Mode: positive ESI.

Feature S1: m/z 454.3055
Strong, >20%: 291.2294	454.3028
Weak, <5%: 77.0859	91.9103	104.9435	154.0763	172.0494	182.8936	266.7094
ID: No annotation. Eluted at 8.6 min.

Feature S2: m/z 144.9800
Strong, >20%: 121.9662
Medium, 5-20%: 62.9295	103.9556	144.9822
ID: Unassigned. Eluted at 8.7 min.

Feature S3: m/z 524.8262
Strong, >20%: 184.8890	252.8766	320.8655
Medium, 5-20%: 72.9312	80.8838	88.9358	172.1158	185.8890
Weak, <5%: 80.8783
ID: Unassigned. Eluted at 9.1 min.

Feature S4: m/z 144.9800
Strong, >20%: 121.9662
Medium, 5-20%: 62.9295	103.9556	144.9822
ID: No annotation. Eluted at 9.2 min.

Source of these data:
Species: Rattus norvegicus
MS platform: Q Exactive
Preparation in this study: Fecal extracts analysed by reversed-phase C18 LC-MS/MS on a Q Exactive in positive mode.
Treatment: prebiotic diet
Material: feces
Setting: chronic disruption of rhythms
Project: ONR Primary - Rat - fecal
